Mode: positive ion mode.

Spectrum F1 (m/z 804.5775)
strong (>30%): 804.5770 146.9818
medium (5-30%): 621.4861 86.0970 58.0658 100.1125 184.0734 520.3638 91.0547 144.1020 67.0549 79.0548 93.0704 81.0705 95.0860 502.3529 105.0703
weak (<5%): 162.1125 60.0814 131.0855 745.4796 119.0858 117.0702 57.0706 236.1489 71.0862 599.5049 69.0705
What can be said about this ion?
Level 3: DGTS 40:10 | C50H77NO7 | [M+H]+. Eluted at 10.5 min.
Peak assignments: 57.0706 C4H9+; 58.0658 C3H8N+; 67.0549 C5H7+; 69.0705 C5H9+; 71.0862 C5H11+; 79.0548 C6H7+; 81.0705 C6H9+; 91.0547 C7H7+; 93.0704 C7H9+; 95.0860 C7H11+; 100.1125 C6H14N+; 105.0703 C8H9+; 117.0702 C9H9+; 119.0858 C9H11+; 131.0855 C10H11+; 144.1020 C7H14NO2+; 162.1125 C7H16NO3+; 520.3638 C30H50NO6+; 599.5049 C39H67O4+; 804.5770 C50H78NO7+ (precursor)

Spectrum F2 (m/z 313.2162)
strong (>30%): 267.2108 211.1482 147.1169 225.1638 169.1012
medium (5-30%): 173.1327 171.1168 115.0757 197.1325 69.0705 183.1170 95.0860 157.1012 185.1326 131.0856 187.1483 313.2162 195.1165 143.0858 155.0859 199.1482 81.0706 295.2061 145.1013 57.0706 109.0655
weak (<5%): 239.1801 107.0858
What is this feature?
Composition C21H29O2+; not identified further. Eluted at 10.5 min.
Peak assignments: 57.0706 C4H9+; 69.0705 C5H9+; 81.0706 C6H9+; 95.0860 C7H11+; 107.0858 C8H11+; 109.0655 C7H9O+; 115.0757 C6H11O2+; 131.0856 C10H11+; 143.0858 C11H11+; 145.1013 C11H13+; 147.1169 C11H15+; 155.0859 C12H11+; 157.1012 C12H13+; 169.1012 C13H13+; 171.1168 C13H15+; 173.1327 C13H17+; 183.1170 C14H15+; 185.1326 C14H17+; 187.1483 C14H19+; 195.1165 C15H15+; 197.1325 C15H17+; 199.1482 C15H19+; 211.1482 C16H19+; 225.1638 C17H21+ (C4H8O2 lost); 239.1801 C18H23+ (C3H6O2 lost); 267.2108 C20H27+ (CH2O2 lost); 295.2061 C21H27O+ (H2O lost); 313.2162 C21H29O2+ (precursor)

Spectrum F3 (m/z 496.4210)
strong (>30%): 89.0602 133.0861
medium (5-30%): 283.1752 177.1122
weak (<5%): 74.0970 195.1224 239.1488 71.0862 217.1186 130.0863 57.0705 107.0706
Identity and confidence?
Likely formula C26H54O7 ([M+NH4]+, ion C26H58NO7+). Eluted at 10.8 min.
Ranked candidates for C26H54O7 [M+NH4]+: 3,6,9,12,15,18-Hexaoxadotriacontan-1-ol, CCCCCCCCCCCCCCOCCOCCOCCOCCOCCOCCO 0.30; CCCCCCCCCCCCC(C)OCCOCCOCCOCCOCCOCCO (in silico) 0.07; something else 0.63
Peak assignments: 283.1752 C12H27O7+

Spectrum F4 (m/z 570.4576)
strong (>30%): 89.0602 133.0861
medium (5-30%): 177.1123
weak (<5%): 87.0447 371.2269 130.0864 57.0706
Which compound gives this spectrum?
Likely formula C29H60O9 ([M+NH4]+, ion C29H64NO9+). Eluted at 10.6 min.
Ranked candidates for C29H60O9 [M+NH4]+: CCCCCCCCCCCC(C)OCCOCCOCCOCCOCCOCCOCCOCCO 0.26; CCCCCCCCCCCCCOCCOCCOCCOCCOCCOCCOCCOCCO 0.14; CCCCCCCCCCC(CC)OCCOCCOCCOCCOCCOCCOCCOCCO (in silico) 0.04; CCCCCCC(CCCCCC)OCCOCCOCCOCCOCCOCCOCCOCCO (in silico) 0.03; something else 0.53
Peak assignments: 87.0447 C4H7O2+; 89.0602 C4H9O2+; 133.0861 C6H13O3+; 177.1123 C8H17O4+

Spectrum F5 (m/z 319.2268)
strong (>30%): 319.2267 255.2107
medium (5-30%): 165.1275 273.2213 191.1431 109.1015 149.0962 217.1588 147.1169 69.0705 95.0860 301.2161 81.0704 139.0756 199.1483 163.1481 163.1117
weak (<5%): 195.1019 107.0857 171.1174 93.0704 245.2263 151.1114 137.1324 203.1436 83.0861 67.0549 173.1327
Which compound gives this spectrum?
Likely formula C20H30O3 ([M+H]+, ion C20H31O3+). Likely class: Prenol lipids. Eluted at 10.0 min.
Peak assignments: 67.0549 C5H7+; 69.0705 C5H9+; 81.0704 C6H9+; 83.0861 C6H11+; 93.0704 C7H9+; 95.0860 C7H11+; 107.0857 C8H11+; 109.1015 C8H13+; 137.1324 C10H17+; 139.0756 C8H11O2+; 147.1169 C11H15+; 149.0962 C10H13O+; 151.1114 C10H15O+; 163.1117 C11H15O+; 163.1481 C12H19+; 165.1275 C11H17O+; 171.1174 C13H15+; 173.1327 C13H17+; 191.1431 C13H19O+; 195.1019 C11H15O3+; 199.1483 C15H19+; 203.1436 C14H19O+; 217.1588 C15H21O+; 245.2263 C18H29+ (C2H2O3 lost); 255.2107 C19H27+ (CH2O2 + H2O lost); 273.2213 C19H29O+ (CH2O2 lost); 319.2267 C20H31O3+ (precursor)

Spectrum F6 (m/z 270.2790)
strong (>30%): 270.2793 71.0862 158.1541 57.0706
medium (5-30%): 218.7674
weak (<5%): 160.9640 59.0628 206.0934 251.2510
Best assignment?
Likely formula C17H35NO ([M+H]+, ion C17H36NO+). Eluted at 10.9 min.
Ranked candidates for C17H35NO [M+H]+: N,N-bis(2-ethylhexyl)formamide, CCCCC(CC)CN(C=O)CC(CC)CCCC 0.28; N,N-dioctylformamide, CCCCCCCCN(C=O)CCCCCCCC 0.06; N-octylnonanamide, CCCCCCCCNC(=O)CCCCCCCC 0.04; something else 0.62
Peak assignments: 57.0706 C4H9+; 71.0862 C5H11+; 158.1541 C9H20NO+; 270.2793 C17H36NO+ (precursor)

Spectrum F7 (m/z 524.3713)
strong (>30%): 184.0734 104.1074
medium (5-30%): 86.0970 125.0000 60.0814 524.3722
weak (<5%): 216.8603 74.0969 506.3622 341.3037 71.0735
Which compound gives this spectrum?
Level 3: LPC 18:0 | C26H54NO7P | [M+H]+. Eluted at 10.3 min.
Peak assignments: 60.0814 C3H10N+; 74.0969 C4H12N+; 86.0970 C5H12N+; 104.1074 C5H14NO+; 125.0000 C2H6O4P+; 184.0734 C5H15NO4P+; 524.3722 C26H55NO7P+ (precursor)

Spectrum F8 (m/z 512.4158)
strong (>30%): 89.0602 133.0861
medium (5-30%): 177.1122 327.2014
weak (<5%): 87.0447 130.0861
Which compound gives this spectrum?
Likely formula C26H54O8 ([M+NH4]+, ion C26H58NO8+). Eluted at 10.4 min.
Ranked candidates for C26H54O8 [M+NH4]+: Dodecylheptaglycol, CCCCCCCCCCCCOCCOCCOCCOCCOCCOCCOCCO 0.32; CCCCCCCCCCC(C)OCCOCCOCCOCCOCCOCCOCCO (in silico) 0.04; something else 0.64
Peak assignments: 89.0602 C4H9O2+; 133.0861 C6H13O3+; 177.1122 C8H17O4+

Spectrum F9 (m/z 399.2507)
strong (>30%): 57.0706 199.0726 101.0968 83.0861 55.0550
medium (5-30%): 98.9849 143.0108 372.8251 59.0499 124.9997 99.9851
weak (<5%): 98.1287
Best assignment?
Tri(butoxyethyl)phosphate, CCCCOCCOP(=O)(OCCOCCCC)OCCOCCCC; C18H39O7P, [M+H]+. No standard was run. Eluted at 10.1 min.
Ranked candidates for C18H39O7P [M+H]+: Tri(butoxyethyl)phosphate, CCCCOCCOP(=O)(OCCOCCCC)OCCOCCCC 0.95; something else 0.05
Peak assignments: 55.0550 C4H7+; 57.0706 C4H9+ (piece *CCCC); 59.0499 C3H7O+; 83.0861 C6H11+; 98.9849 H4O4P+; 101.0968 C6H13O+ (piece *CCOCCCC); 124.9997 C2H6O4P+; 143.0108 C2H8O5P+

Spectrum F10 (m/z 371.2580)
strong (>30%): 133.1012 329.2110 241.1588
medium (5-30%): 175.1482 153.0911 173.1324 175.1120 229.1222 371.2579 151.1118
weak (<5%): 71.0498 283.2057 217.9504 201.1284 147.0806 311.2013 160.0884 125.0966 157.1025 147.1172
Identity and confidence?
Composition C24H35O3+; not identified further. Eluted at 10.5 min.
Peak assignments: 71.0498 C4H7O+; 133.1012 C10H13+; 151.1118 C10H15O+; 153.0911 C9H13O2+; 173.1324 C13H17+; 175.1120 C12H15O+; 175.1482 C13H19+; 229.1222 C15H17O2+; 241.1588 C17H21O+; 283.2057 C20H27O+ (C4H8O2 lost); 371.2579 C24H35O3+ (precursor)

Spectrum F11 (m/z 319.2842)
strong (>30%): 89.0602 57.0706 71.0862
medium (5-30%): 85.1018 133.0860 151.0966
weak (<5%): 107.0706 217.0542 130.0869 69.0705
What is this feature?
Triethylene Glycol Monododecyl Ether, C18H38O4, [M+H]+, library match (level 2). SMILES CCCCCCCCCCCCOCCOCCOCCO Chain isomers are possible. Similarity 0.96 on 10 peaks. Eluted at 10.5 min.
Peak assignments: 57.0706 C4H9+; 71.0862 C5H11+; 85.1018 C6H13+; 107.0706 C4H11O3+; 151.0966 C6H15O4+

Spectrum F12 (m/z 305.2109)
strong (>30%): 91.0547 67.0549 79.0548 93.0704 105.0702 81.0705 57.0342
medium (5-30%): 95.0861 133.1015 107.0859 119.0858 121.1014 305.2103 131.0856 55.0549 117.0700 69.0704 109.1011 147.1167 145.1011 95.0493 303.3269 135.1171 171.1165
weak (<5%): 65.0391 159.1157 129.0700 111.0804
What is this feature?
Composition C19H29O3+; not identified further. Eluted at 11.1 min.
Peak assignments: 55.0549 C4H7+; 57.0342 C3H5O+; 65.0391 C5H5+; 67.0549 C5H7+; 69.0704 C5H9+; 79.0548 C6H7+; 81.0705 C6H9+; 91.0547 C7H7+; 93.0704 C7H9+; 95.0493 C6H7O+; 95.0861 C7H11+; 105.0702 C8H9+; 107.0859 C8H11+; 109.1011 C8H13+; 117.0700 C9H9+; 119.0858 C9H11+; 121.1014 C9H13+; 129.0700 C10H9+; 131.0856 C10H11+; 133.1015 C10H13+; 135.1171 C10H15+; 145.1011 C11H13+; 147.1167 C11H15+; 171.1165 C13H15+; 305.2103 C19H29O3+ (precursor)

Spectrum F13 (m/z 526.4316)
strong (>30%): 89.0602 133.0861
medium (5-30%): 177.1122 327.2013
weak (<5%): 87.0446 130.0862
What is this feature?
Likely formula C27H56O8 ([M+NH4]+, ion C27H60NO8+). Eluted at 10.6 min.
Ranked candidates for C27H56O8 [M+NH4]+: CCCCCCCCCCCCCOCCOCCOCCOCCOCCOCCOCCO 0.19; CCCCCCCCCCCC(C)OCCOCCOCCOCCOCCOCCOCCO (in silico) 0.10; something else 0.71

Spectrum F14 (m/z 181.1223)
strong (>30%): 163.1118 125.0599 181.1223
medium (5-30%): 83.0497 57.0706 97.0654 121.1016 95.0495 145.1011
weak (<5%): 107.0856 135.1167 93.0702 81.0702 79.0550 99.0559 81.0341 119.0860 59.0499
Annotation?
Likely formula C11H16O2 ([M+H]+, ion C11H17O2+). Eluted at 11.2 min.
Ranked candidates for C11H16O2 [M+H]+: 3-methyl-1-(7-oxabicyclo[2.2.1]heptan-2-yl)but-2-en-1-one, CC(C)=CC(=O)C1CC2CCC1O2 0.06; 2,2-dimethyl-5,6,7,8-tetrahydro-3H-chromen-4-one, CC1(C)CC(=O)C2=C(CCCC2)O1 0.06; CC(C)=CC(=O)CC1CCCC1=O (in silico) 0.03; something else 0.85
Peak assignments: 57.0706 C4H9+; 83.0497 C5H7O+ (C6H10O lost); 95.0495 C6H7O+ (C5H10O lost); 97.0654 C6H9O+ (C5H8O lost); 107.0856 C8H11+ (C3H6O2 lost); 121.1016 C9H13+ (C2H4O2 lost); 125.0599 C7H9O2+ (C4H8 lost); 145.1011 C11H13+ (2 H2O lost); 163.1118 C11H15O+ (H2O lost); 181.1223 C11H17O2+ (precursor)

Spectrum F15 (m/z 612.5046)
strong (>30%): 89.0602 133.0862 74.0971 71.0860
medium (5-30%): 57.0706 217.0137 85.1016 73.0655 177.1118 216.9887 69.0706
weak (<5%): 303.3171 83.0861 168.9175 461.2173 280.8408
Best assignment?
Composition C32H70NO9+; not identified further. Eluted at 11.3 min.
Peak assignments: 57.0706 C4H9+; 69.0706 C5H9+; 71.0860 C5H11+; 73.0655 C4H9O+; 83.0861 C6H11+; 85.1016 C6H13+

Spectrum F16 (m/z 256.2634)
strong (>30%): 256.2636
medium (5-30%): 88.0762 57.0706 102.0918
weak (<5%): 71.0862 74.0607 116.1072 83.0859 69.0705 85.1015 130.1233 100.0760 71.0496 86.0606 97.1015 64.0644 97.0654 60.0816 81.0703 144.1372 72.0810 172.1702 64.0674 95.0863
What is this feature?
Putatively Palmitamide (C16H33NO, [M+H]+): C(CCCCCCCCC)CCCCCC(N)=O Lipid shorthand: FA 16:0 amide. Branching and double-bond position are not determined by this spectrum. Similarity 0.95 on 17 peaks. Eluted at 10.8 min.
Peak assignments: 57.0706 C4H9+; 69.0705 C5H9+; 71.0496 C4H7O+; 71.0862 C5H11+; 74.0607 C3H8NO+; 81.0703 C6H9+; 83.0859 C6H11+; 85.1015 C6H13+; 86.0606 C4H8NO+; 88.0762 C4H10NO+; 95.0863 C7H11+; 97.0654 C6H9O+; 97.1015 C7H13+; 100.0760 C5H10NO+; 102.0918 C5H12NO+; 116.1072 C6H14NO+; 130.1233 C7H16NO+; 256.2636 C16H34NO+ (precursor)

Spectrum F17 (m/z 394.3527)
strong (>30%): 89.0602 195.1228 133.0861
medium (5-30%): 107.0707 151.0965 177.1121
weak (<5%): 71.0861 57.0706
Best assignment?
Likely formula C21H44O5 ([M+NH4]+, ion C21H48NO5+). Eluted at 10.7 min.
Ranked candidates for C21H44O5 [M+NH4]+: 2-[2-[2-(2-tridecoxyethoxy)ethoxy]ethoxy]ethanol, CCCCCCCCCCCCCOCCOCCOCCOCCO 0.13; 2-[2-[2-(2-tridecan-7-yloxyethoxy)ethoxy]ethoxy]ethanol, CCCCCCC(CCCCCC)OCCOCCOCCOCCO 0.06; CCCCCCCCCCCC(C)OCCOCCOCCOCCO (in silico) 0.04; something else 0.77
Peak assignments: 107.0707 C4H11O3+; 151.0965 C6H15O4+; 195.1228 C8H19O5+

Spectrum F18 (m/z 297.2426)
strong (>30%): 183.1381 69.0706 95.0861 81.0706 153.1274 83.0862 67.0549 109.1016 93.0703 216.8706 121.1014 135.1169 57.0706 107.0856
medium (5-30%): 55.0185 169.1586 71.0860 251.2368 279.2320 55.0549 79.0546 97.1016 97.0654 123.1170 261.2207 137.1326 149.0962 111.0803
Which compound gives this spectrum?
Composition C18H33O3+; not identified further. Likely class: Fatty Acyls. Eluted at 10.3 min.
Peak assignments: 55.0185 C3H3O+; 55.0549 C4H7+; 57.0706 C4H9+; 67.0549 C5H7+; 69.0706 C5H9+; 71.0860 C5H11+; 79.0546 C6H7+; 81.0706 C6H9+; 83.0862 C6H11+; 93.0703 C7H9+; 95.0861 C7H11+; 97.0654 C6H9O+; 97.1016 C7H13+; 107.0856 C8H11+; 109.1016 C8H13+; 111.0803 C7H11O+; 121.1014 C9H13+; 123.1170 C9H15+; 135.1169 C10H15+; 137.1326 C10H17+; 149.0962 C10H13O+; 153.1274 C10H17O+; 169.1586 C11H21O+; 183.1381 C11H19O2+; 279.2320 C18H31O2+ (H2O lost)

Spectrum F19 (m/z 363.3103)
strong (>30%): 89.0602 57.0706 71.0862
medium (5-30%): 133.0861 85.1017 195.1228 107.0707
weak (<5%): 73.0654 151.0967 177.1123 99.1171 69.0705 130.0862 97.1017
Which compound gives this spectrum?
3,6,9,12-Tetraoxatetracosan-1-ol, C20H42O5, [M+H]+, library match (level 2). SMILES OCCOCCOCCOCCOCCCCCCCCCCCC Chain isomers are possible. Eluted at 10.5 min.
Peak assignments: 57.0706 C4H9+; 69.0705 C5H9+; 71.0862 C5H11+; 73.0654 C4H9O+; 85.1017 C6H13+; 97.1017 C7H13+; 99.1171 C7H15+; 107.0707 C4H11O3+; 151.0967 C6H15O4+; 195.1228 C8H19O5+

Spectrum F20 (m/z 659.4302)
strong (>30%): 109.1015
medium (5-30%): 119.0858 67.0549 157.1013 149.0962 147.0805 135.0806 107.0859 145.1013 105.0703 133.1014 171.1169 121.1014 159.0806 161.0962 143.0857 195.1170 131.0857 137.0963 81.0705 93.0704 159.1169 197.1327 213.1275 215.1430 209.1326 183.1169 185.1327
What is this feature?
Level 2: Fucoxanthin | C42H58O6 | [M+H]+ | CC(=O)OC1CC(C)(C)C(=C=CC(C)=CC=CC(C)=CC=CC=C(C)C=CC=C(C)C(=O)CC23OC2(C)CC(O)CC3(C)C)C(C)(O)C1. Eluted at 10.8 min.
Peak assignments: 67.0549 C5H7+; 81.0705 C6H9+; 93.0704 C7H9+; 105.0703 C8H9+; 107.0859 C8H11+; 109.1015 C8H13+; 119.0858 C9H11+; 121.1014 C9H13+; 131.0857 C10H11+; 133.1014 C10H13+; 135.0806 C9H11O+; 137.0963 C9H13O+; 143.0857 C11H11+; 145.1013 C11H13+; 147.0805 C10H11O+; 149.0962 C10H13O+; 157.1013 C12H13+; 159.0806 C11H11O+; 159.1169 C12H15+; 161.0962 C11H13O+; 171.1169 C13H15+; 183.1169 C14H15+; 185.1327 C14H17+; 195.1170 C15H15+; 197.1327 C15H17+; 209.1326 C16H17+; 213.1275 C15H17O+; 215.1430 C15H19O+

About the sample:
Species: Desmarestia viridis
MS platform: Q Exactive HF
Preparation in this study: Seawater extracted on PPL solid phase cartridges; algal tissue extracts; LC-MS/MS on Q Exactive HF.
Setting: kelp forest site 2
Material: algal tissue extract
Title: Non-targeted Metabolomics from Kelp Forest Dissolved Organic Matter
